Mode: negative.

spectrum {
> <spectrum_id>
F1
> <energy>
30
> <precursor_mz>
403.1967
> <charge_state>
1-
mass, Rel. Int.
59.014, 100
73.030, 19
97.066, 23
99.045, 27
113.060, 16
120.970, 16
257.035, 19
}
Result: The ion is C19H31O9-. Confidence 0.99. Retention 16.4 min.
Peaks:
m/z 59.014 C2H3O2-
m/z 73.030 C3H5O2-
m/z 97.066 C6H9O-
m/z 99.045 C5H7O2-

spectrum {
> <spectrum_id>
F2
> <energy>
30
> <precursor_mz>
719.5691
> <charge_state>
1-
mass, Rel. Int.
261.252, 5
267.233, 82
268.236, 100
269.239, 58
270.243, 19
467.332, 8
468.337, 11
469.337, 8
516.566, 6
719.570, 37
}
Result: Not annotated. Retention 16.4 min.

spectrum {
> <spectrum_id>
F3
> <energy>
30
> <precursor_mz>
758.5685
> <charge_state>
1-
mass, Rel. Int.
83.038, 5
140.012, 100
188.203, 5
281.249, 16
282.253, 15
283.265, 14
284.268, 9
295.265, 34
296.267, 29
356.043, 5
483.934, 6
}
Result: Head-group and chain ions give phosphatidylethanolamine: PE 18:0_19:1, C42H82NO8P, [M-H]-. Retention 16.4 min.
Peaks:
m/z 140.012 C2H7NO4P-
m/z 281.249 C18H33O2-
m/z 295.265 C19H35O2-

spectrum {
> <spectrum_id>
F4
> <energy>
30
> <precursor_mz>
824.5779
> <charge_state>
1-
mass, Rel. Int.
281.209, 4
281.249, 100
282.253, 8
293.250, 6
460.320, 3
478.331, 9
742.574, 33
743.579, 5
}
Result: Unknown. Retention 16.4 min.

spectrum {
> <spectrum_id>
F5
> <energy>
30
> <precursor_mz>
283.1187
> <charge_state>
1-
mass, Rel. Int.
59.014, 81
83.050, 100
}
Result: The ion is C14H19O6-. Confidence 0.93. Retention 16.4 min.
Peaks:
m/z 59.014 C2H3O2-
m/z 83.050 C5H7O-

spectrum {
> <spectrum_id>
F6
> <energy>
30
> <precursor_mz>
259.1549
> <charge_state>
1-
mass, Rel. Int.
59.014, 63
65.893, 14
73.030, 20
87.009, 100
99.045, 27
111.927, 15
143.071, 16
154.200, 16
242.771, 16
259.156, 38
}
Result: The ion is C13H23O5-. Confidence 1.00. Retention 16.4 min.
Peaks:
m/z 59.014 C2H3O2-
m/z 73.030 C3H5O2-
m/z 87.009 C3H3O3-
m/z 99.045 C5H7O2-
m/z 143.071 C7H11O3-
m/z 259.156 precursor

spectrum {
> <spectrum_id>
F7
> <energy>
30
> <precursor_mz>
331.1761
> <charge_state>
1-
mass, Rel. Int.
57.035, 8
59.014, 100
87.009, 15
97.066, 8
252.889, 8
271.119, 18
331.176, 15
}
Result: The ion is C16H27O7-. Confidence 0.98. Retention 16.4 min.
Peaks:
m/z 57.035 C3H5O-
m/z 59.014 C2H3O2-
m/z 87.009 C3H3O3-
m/z 97.066 C6H9O-
m/z 271.119 C13H19O6- (C3H8O lost)
m/z 331.176 precursor

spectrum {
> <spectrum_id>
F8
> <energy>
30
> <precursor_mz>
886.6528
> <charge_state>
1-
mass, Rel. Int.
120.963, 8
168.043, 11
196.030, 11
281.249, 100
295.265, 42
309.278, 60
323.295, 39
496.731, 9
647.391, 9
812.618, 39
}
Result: Fragments are those of a phosphatidylcholine. Mass fits PC 18:1_21:1, C47H90NO8P, as [M+CH3COO]-. Retention 16.4 min.
Peaks:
m/z 168.043 C4H11NO4P-
m/z 196.030 C9H9O3P-•
m/z 281.249 C18H33O2-
m/z 295.265 C19H35O2-
m/z 323.295 C21H39O2-
m/z 812.618 C46H87NO8P- (C3H6O2 lost)

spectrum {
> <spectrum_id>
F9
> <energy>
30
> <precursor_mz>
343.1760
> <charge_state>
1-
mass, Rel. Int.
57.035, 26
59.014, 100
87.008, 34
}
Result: The ion is C17H27O7-. Confidence 0.99. Retention 16.4 min.
Peaks:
m/z 57.035 C3H5O-
m/z 59.014 C2H3O2-
m/z 87.008 C3H3O3-

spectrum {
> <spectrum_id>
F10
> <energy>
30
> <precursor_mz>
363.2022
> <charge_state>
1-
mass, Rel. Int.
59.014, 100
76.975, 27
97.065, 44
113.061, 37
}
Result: The ion is C17H31O8-. Confidence 0.96. Retention 16.4 min.
Peaks:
m/z 59.014 C2H3O2-
m/z 97.065 C6H9O-
m/z 113.061 C6H9O2-

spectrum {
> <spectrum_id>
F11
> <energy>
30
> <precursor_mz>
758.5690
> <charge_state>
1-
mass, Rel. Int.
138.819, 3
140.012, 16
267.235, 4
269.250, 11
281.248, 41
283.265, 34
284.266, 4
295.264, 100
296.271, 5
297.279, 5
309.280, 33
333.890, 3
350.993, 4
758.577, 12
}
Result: Fragments are those of a phosphatidylethanolamine. Mass fits PE 18:0_19:1, C42H82NO8P, as [M-H]-. Retention 16.5 min.
Peaks:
m/z 140.012 C2H7NO4P-
m/z 281.248 C18H33O2-
m/z 283.265 C18H35O2-
m/z 295.264 C19H35O2-
m/z 297.279 C19H37O2-
m/z 309.280 C20H37O2-
m/z 758.577 precursor

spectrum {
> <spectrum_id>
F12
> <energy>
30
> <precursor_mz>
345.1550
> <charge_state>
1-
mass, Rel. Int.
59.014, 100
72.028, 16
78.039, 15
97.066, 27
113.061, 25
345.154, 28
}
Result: The ion is C16H25O8-. Confidence 0.94. Retention 16.5 min.
Peaks:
m/z 59.014 C2H3O2-
m/z 97.066 C6H9O-
m/z 113.061 C6H9O2-
m/z 345.154 precursor

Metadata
Species: Caenorhabditis elegans
Acquired on: Thermo Orbitrap ID-X Tribrid
Material: whole worms (day 1 adults)
Method: negative mode lipidomics, C18
Time: day 1 adult
Genotype: osm-8(dr170) mutant
Medium: NGM plates with OP50, 51 mM NaCl
Run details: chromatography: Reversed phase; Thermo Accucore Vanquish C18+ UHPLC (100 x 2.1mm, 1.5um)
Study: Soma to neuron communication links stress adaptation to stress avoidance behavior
